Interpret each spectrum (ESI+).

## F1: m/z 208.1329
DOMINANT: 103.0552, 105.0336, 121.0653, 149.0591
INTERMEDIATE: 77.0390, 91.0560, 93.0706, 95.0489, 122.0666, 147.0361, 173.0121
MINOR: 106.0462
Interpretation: Composition C12H18NO2+; not identified further. Observed at 0.5 min.
Peak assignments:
  77.0390 = C6H5+
  91.0560 = C7H7+
  93.0706 = C7H9+
  95.0489 = C6H7O+
  103.0552 = C8H7+
  105.0336 = C7H5O+
  121.0653 = C8H9O+ (C4H9NO lost)
  149.0591 = C9H9O2+ (C3H9N lost)

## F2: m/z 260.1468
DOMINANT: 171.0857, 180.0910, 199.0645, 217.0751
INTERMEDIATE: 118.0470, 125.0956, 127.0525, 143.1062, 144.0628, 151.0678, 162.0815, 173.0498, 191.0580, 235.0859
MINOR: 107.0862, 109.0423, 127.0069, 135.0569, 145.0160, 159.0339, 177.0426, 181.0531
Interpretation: Unassigned. Observed at 1.0 min.

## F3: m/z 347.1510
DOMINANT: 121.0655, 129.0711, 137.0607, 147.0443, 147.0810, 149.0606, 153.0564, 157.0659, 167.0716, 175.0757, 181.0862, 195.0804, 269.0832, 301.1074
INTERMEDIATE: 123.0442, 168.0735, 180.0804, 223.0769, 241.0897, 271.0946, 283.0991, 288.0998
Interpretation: Likely formula C19H22O6 ([M+H]+, ion C19H23O6+). Observed at 2.9 min.
Peak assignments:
  121.0655 = C8H9O+
  123.0442 = C7H7O2+
  129.0711 = C10H9+
  137.0607 = C8H9O2+
  147.0443 = C9H7O2+
  147.0810 = C10H11O+
  149.0606 = C9H9O2+
  153.0564 = C8H9O3+
  157.0659 = C11H9O+
  167.0716 = C9H11O3+
  175.0757 = C11H11O2+
  181.0862 = C10H13O3+
  195.0804 = C14H11O+
  241.0897 = C15H13O3+
  269.0832 = C16H13O4+ (C3H10O2 lost)
  271.0946 = C16H15O4+ (C3H8O2 lost)
  283.0991 = C17H15O4+ (C2H8O2 lost)
  301.1074 = C17H17O5+ (C2H6O lost)

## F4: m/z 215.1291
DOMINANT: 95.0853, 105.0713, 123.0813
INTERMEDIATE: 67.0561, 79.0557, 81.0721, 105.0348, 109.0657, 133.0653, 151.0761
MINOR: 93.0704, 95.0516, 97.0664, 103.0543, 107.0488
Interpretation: Likely formula C11H18O4 ([M+H]+, ion C11H19O4+). Observed at 3.5 min.
Peak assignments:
  67.0561 = C5H7+
  79.0557 = C6H7+
  81.0721 = C6H9+
  93.0704 = C7H9+
  95.0853 = C7H11+
  105.0348 = C7H5O+
  105.0713 = C8H9+
  107.0488 = C7H7O+
  109.0657 = C7H9O+
  123.0813 = C8H11O+ (C3H8O3 lost)
  133.0653 = C9H9O+ (C2H10O3 lost)
  151.0761 = C9H11O2+ (C2H8O2 lost)

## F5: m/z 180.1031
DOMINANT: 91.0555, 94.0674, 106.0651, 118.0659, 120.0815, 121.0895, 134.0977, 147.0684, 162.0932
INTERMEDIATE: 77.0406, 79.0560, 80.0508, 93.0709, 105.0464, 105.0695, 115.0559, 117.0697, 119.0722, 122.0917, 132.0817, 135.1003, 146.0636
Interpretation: Likely formula C10H13NO2 ([M+H]+, ion C10H14NO2+). Observed at 3.7 min.
Peak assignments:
  77.0406 = C6H5+
  79.0560 = C6H7+
  80.0508 = C5H6N+
  91.0555 = C7H7+ (C3H7NO2 lost)
  93.0709 = C7H9+ (C3H5NO2 lost)
  94.0674 = C6H8N+ (C4H6O2 lost)
  105.0695 = C8H9+ (C2H5NO2 lost)
  106.0651 = C7H8N+ (C3H6O2 lost)
  115.0559 = C9H7+ (CH7NO2 lost)
  117.0697 = C9H9+ (CH5NO2 lost)
  118.0659 = C8H8N+ (C2H6O2 lost)
  120.0815 = C8H10N+ (C2H4O2 lost)
  132.0817 = C9H10N+ (CH4O2 lost)
  134.0977 = C9H12N+ (CH2O2 lost)
  162.0932 = C10H12NO+ (H2O lost)

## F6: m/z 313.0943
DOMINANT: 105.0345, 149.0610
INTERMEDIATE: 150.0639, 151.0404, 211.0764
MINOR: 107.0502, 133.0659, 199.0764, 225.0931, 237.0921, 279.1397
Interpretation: Likely formula C14H16O8 ([M+H]+, ion C14H17O8+). Observed at 3.8 min.
Peak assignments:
  105.0345 = C7H5O+
  133.0659 = C9H9O+
  149.0610 = C9H9O2+
  151.0404 = C8H7O3+
  199.0764 = C13H11O2+

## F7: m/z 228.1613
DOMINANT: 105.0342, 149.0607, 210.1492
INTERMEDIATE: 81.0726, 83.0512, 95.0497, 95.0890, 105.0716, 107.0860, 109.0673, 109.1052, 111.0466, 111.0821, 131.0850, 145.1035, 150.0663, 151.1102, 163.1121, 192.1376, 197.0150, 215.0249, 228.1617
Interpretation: Composition C12H22NO3+; not identified further. Observed at 3.8 min.
Peak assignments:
  83.0512 = C5H7O+
  95.0497 = C6H7O+
  105.0342 = C7H5O+
  105.0716 = C8H9+
  107.0860 = C8H11+
  111.0821 = C7H11O+
  131.0850 = C10H11+ (C2H11NO3 lost)
  145.1035 = C11H13+ (CH9NO3 lost)
  163.1121 = C11H15O+ (CH7NO2 lost)
  192.1376 = C12H18NO+ (2 H2O lost)
  210.1492 = C12H20NO2+ (H2O lost)
  228.1617 = C12H22NO3+ (precursor)

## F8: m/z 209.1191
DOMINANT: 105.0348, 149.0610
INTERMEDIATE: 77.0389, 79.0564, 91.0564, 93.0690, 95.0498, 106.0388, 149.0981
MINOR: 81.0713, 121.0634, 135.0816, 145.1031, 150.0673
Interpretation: Likely formula C12H16O3 ([M+H]+, ion C12H17O3+). Class: Benzene and substituted derivatives. Observed at 4.2 min.
Peak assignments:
  77.0389 = C6H5+
  79.0564 = C6H7+
  81.0713 = C6H9+
  91.0564 = C7H7+
  93.0690 = C7H9+
  95.0498 = C6H7O+
  105.0348 = C7H5O+
  149.0610 = C9H9O2+ (C3H8O lost)
  149.0981 = C10H13O+ (C2H4O2 lost)
Chance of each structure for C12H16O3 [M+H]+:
  33% 2-propoxyethyl benzoate, CCCOCCOC(=O)c1ccccc1
  9% 2-propan-2-yloxyethyl benzoate, CC(C)OCCOC(=O)c1ccccc1
  58% not listed

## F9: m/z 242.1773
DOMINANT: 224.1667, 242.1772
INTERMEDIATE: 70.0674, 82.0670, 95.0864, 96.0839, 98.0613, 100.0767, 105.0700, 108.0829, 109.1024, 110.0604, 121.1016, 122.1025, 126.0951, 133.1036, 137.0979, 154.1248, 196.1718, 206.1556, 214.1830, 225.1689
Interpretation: Likely formula C13H23NO3 ([M+H]+, ion C13H24NO3+). Observed at 4.2 min.
Peak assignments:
  82.0670 = C5H8N+
  95.0864 = C7H11+
  98.0613 = C5H8NO+
  100.0767 = C5H10NO+
  105.0700 = C8H9+
  108.0829 = C7H10N+
  109.1024 = C8H13+
  110.0604 = C6H8NO+
  121.1016 = C9H13+
  137.0979 = C9H13O+
  154.1248 = C9H16NO+ (C4H8O2 lost)
  196.1718 = C12H22NO+ (CH2O2 lost)
  206.1556 = C13H20NO+ (2 H2O lost)
  214.1830 = C12H24NO2+ (CO lost)
  224.1667 = C13H22NO2+ (H2O lost)
  242.1772 = C13H24NO3+ (precursor)

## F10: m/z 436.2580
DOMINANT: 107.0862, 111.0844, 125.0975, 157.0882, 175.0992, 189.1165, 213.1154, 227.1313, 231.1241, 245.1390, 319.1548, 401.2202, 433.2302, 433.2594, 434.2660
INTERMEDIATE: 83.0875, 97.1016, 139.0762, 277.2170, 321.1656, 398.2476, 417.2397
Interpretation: Composition C20H38NO9+; not identified further. Observed at 4.6 min.
Peak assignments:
  83.0875 = C6H11+
  97.1016 = C7H13+
  107.0862 = C8H11+
  125.0975 = C8H13O+
  139.0762 = C8H11O2+
  157.0882 = C8H13O3+
  231.1241 = C11H19O5+
  245.1390 = C12H21O5+
  277.2170 = C18H29O2+
  319.1548 = C18H23O5+
  401.2202 = C20H33O8+ (H2O + NH3 lost)

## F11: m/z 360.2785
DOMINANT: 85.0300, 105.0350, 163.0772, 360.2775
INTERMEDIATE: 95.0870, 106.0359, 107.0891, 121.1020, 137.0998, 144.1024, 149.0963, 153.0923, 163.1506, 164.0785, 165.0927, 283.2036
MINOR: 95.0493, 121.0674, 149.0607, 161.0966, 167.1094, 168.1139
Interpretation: Composition C19H38NO5+; not identified further. Observed at 5.0 min.
Peak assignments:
  85.0300 = C4H5O2+
  95.0493 = C6H7O+
  95.0870 = C7H11+
  105.0350 = C7H5O+
  121.1020 = C9H13+
  144.1024 = C7H14NO2+
  149.0607 = C9H9O2+
  149.0963 = C10H13O+
  153.0923 = C9H13O2+
  161.0966 = C11H13O+
  163.0772 = C10H11O2+
  163.1506 = C12H19+
  165.0927 = C10H13O2+
  360.2775 = C19H38NO5+ (precursor)

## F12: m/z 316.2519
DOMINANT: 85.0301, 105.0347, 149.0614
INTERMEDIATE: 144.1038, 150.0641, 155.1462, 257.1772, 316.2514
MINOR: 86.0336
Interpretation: Composition C17H34NO4+; not identified further. Class: Fatty Acyls. Observed at 5.0 min.
Peak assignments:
  85.0301 = C4H5O2+
  105.0347 = C7H5O+
  144.1038 = C7H14NO2+
  149.0614 = C9H9O2+
  257.1772 = C14H25O4+ (C3H9N lost)
  316.2514 = C17H34NO4+ (precursor)

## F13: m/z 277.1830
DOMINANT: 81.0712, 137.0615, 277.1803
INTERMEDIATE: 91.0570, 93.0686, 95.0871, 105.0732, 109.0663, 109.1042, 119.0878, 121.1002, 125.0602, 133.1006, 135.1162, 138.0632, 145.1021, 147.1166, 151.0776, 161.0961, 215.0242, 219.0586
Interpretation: Composition C17H25O3+; not identified further. Observed at 5.3 min.
Peak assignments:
  81.0712 = C6H9+
  93.0686 = C7H9+
  95.0871 = C7H11+
  109.0663 = C7H9O+
  119.0878 = C9H11+
  121.1002 = C9H13+
  125.0602 = C7H9O2+
  133.1006 = C10H13+
  135.1162 = C10H15+
  137.0615 = C8H9O2+
  145.1021 = C11H13+
  147.1166 = C11H15+
  151.0776 = C9H11O2+
  161.0961 = C11H13O+
  277.1803 = C17H25O3+ (precursor)

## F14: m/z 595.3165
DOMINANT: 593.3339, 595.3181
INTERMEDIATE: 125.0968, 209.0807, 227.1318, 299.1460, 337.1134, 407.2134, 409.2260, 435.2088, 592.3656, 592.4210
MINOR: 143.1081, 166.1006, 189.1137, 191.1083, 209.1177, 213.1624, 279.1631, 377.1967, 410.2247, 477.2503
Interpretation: Not annotated. Observed at 5.6 min.

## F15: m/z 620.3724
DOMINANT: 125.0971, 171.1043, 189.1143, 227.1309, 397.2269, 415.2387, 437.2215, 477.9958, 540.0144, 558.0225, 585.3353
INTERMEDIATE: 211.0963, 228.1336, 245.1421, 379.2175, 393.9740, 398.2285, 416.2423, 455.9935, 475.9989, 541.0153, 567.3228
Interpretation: Composition C30H54NO12+; not identified further. Observed at 5.9 min.
Peak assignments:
  125.0971 = C8H13O+
  189.1143 = C9H17O4+
  211.0963 = C11H15O4+
  397.2269 = C21H33O7+
  415.2387 = C21H35O8+
  567.3228 = C30H47O10+ (2 H2O + NH3 lost)
  585.3353 = C30H49O11+ (H2O + NH3 lost)

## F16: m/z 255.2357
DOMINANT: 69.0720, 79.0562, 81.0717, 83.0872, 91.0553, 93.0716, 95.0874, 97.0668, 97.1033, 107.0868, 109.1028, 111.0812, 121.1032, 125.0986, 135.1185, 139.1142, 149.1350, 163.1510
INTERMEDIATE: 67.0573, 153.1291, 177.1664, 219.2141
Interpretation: Composition C16H31O2+; not identified further. Observed at 6.5 min.
Peak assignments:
  69.0720 = C5H9+
  79.0562 = C6H7+
  81.0717 = C6H9+
  83.0872 = C6H11+
  91.0553 = C7H7+
  93.0716 = C7H9+
  95.0874 = C7H11+
  97.0668 = C6H9O+
  97.1033 = C7H13+
  107.0868 = C8H11+
  109.1028 = C8H13+
  111.0812 = C7H11O+
  121.1032 = C9H13+
  135.1185 = C10H15+
  153.1291 = C10H17O+
  177.1664 = C13H21+ (C3H10O2 lost)
  219.2141 = C16H27+ (2 H2O lost)

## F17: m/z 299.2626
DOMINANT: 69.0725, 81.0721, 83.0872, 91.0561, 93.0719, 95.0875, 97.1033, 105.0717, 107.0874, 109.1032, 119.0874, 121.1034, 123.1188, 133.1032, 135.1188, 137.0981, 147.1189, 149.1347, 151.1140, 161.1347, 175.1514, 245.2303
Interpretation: Composition C18H35O3+; not identified further. This ion alone may not settle the call. Observed at 6.7 min.
Peak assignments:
  81.0721 = C6H9+
  83.0872 = C6H11+
  91.0561 = C7H7+
  93.0719 = C7H9+
  95.0875 = C7H11+
  97.1033 = C7H13+
  105.0717 = C8H9+
  107.0874 = C8H11+
  109.1032 = C8H13+
  119.0874 = C9H11+
  121.1034 = C9H13+
  123.1188 = C9H15+
  133.1032 = C10H13+
  135.1188 = C10H15+
  137.0981 = C9H13O+
  147.1189 = C11H15+
  149.1347 = C11H17+
  151.1140 = C10H15O+
  161.1347 = C12H17+

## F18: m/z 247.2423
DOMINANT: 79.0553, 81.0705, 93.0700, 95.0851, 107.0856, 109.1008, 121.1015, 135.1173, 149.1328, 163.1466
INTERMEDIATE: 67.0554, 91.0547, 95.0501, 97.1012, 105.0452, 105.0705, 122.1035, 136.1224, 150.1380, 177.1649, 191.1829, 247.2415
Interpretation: Composition C18H31+; not identified further. Observed at 7.2 min.
Peak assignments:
  67.0554 = C5H7+
  79.0553 = C6H7+
  81.0705 = C6H9+
  91.0547 = C7H7+
  93.0700 = C7H9+
  95.0851 = C7H11+
  97.1012 = C7H13+
  105.0705 = C8H9+
  107.0856 = C8H11+
  109.1008 = C8H13+
  121.1015 = C9H13+
  135.1173 = C10H15+
  149.1328 = C11H17+ (C7H14 lost)
  177.1649 = C13H21+ (C5H10 lost)
  247.2415 = C18H31+ (precursor)

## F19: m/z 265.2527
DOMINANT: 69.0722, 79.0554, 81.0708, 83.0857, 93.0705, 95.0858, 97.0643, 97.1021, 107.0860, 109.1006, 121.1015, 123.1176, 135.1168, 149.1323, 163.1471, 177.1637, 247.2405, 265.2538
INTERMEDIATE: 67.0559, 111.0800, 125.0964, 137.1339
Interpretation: Composition C18H33O+; not identified further. Observed at 7.2 min.
Peak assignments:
  67.0559 = C5H7+
  79.0554 = C6H7+
  81.0708 = C6H9+
  83.0857 = C6H11+
  93.0705 = C7H9+
  95.0858 = C7H11+
  97.0643 = C6H9O+
  97.1021 = C7H13+
  107.0860 = C8H11+
  109.1006 = C8H13+
  111.0800 = C7H11O+
  121.1015 = C9H13+
  123.1176 = C9H15+
  125.0964 = C8H13O+
  135.1168 = C10H15+
  137.1339 = C10H17+
  149.1323 = C11H17+
  163.1471 = C12H19+
  177.1637 = C13H21+ (C5H12O lost)
  247.2405 = C18H31+ (H2O lost)
  265.2538 = C18H33O+ (precursor)

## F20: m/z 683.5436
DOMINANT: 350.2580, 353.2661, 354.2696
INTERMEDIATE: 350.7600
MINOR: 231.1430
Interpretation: Composition C38H76NaO8+; not identified further. Observed at 8.0 min.

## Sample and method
Species: Homo sapiens
Mass spectrometer: maXis
Preparation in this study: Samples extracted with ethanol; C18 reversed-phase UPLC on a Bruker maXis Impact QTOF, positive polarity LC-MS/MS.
Run details: method: C18 RP-UPLC maXis Impact positive mode; material: feces; clinical group: healthy late preterm infant
